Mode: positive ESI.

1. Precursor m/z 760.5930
+++, above 50% of base peak: 184.073 [C5H15NO4P+]
++, 15-50%: 760.585 [C42H83NO8P+ precursor]
+, below 15%: 294.950	347.177	627.094
Result: Fragments are those of a phosphatidylcholine. Mass fits PC 34:1, C42H82NO8P, as [M+H]+. RT 652 s.

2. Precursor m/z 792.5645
+++, above 50% of base peak: 651.536 [C43H71O4+]	792.556 [C45H79NO8P+ precursor]
++, 15-50%: 652.541
+, below 15%: 228.267 [C15H34N+]	464.316	511.335	543.292 [C27H46NO8P+•]	669.055	713.057
Result: phosphatidylethanolamine; PE 40:6; C45H78NO8P; [M+H]+. RT 811 s.

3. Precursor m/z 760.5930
+++, above 50% of base peak: 760.585 [C42H83NO8P+ precursor]
++, 15-50%: 184.073 [C5H15NO4P+]
+, below 15%: 177.111	185.078	223.134 [C13H19O3+]	298.348 [C20H44N+]	485.311	547.326	663.447
Result: Level 3: PC 34:1 | C42H82NO8P | [M+H]+. RT 699 s.

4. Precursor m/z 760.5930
+++, above 50% of base peak: 184.073 [C5H15NO4P+]
+, below 15%: 86.096 [C5H12N+]	133.085	135.080 [C9H11O+]	147.081 [C10H11O+]	223.109 [C9H20O4P+]	299.217	314.344	520.330
Result: PC 34:1, C42H82NO8P, [M+H]+; phosphatidylcholine by its class-specific fragments. Only the total of carbons and double bonds is known. RT 679 s.

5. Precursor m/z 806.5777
+++, above 50% of base peak: 184.072 [C5H15NO4P+]	806.568 [C46H81NO8P+ precursor]
+, below 15%: 399.213	484.148	493.261	637.894
Result: PC 38:6, C46H80NO8P, [M+H]+; phosphatidylcholine by its class-specific fragments. Only the total of carbons and double bonds is known. RT 755 s.

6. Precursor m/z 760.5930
+++, above 50% of base peak: 184.073 [C5H15NO4P+]
++, 15-50%: 259.166	485.296	547.333	698.182
+, below 15%: 294.243 [C18H32NO2+]
Result: Fragments are those of a phosphatidylcholine. Mass fits PC 34:1, C42H82NO8P, as [M+H]+. RT 761 s.

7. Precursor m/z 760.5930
+++, above 50% of base peak: 184.073 [C5H15NO4P+]
++, 15-50%: 133.087	177.113	760.587 [C42H83NO8P+ precursor]
+, below 15%: 60.082	89.057	155.068	183.102 [C10H15O3+]	205.106 [C9H17O5+]	221.082 [C12H13O4+]
Result: Fragments are those of a phosphatidylcholine. Mass fits PC 34:1, C42H82NO8P, as [M+H]+. RT 761 s.

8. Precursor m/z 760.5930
+++, above 50% of base peak: 184.073 [C5H15NO4P+]
++, 15-50%: 760.586 [C42H83NO8P+ precursor]
+, below 15%: 120.994	185.076	294.953	503.300	744.428
Result: Lipid: PC 34:1 (C42H82NO8P, [M+H]+). RT 699 s.

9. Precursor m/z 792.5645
+++, above 50% of base peak: 651.536 [C43H71O4+]
++, 15-50%: 130.160	521.447
+, below 15%: 86.103	87.045	92.058	131.068	184.079	495.441 [C31H59O4+]	536.299	556.989	620.387	652.533	680.330
Result: phosphatidylethanolamine; PE 40:6; C45H78NO8P; [M+H]+. RT 611 s.

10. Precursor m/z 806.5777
+++, above 50% of base peak: 184.073 [C5H15NO4P+]
++, 15-50%: 806.569 [C46H81NO8P+ precursor]
+, below 15%: 86.096 [C5H12N+]	124.997	322.153	471.232	682.491 [C39H71O7P+•]
Result: Fragments are those of a phosphatidylcholine. Mass fits PC 38:6, C46H80NO8P, as [M+H]+. RT 689 s.

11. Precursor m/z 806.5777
+++, above 50% of base peak: 184.072 [C5H15NO4P+]
++, 15-50%: 806.571 [C46H81NO8P+ precursor]
+, below 15%: 241.159 [C17H21O+]	328.198
Result: Fragments are those of a phosphatidylcholine. Mass fits PC 38:6, C46H80NO8P, as [M+H]+. Only the total of carbons and double bonds is known. RT 721 s.

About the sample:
Mass spectrometer: 6560 Q-TOF LC/MS
Study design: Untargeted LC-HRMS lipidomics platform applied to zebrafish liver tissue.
Sample: run type: pooled QC
Title: Lipidomics of zebrafish liver tissues
Accession: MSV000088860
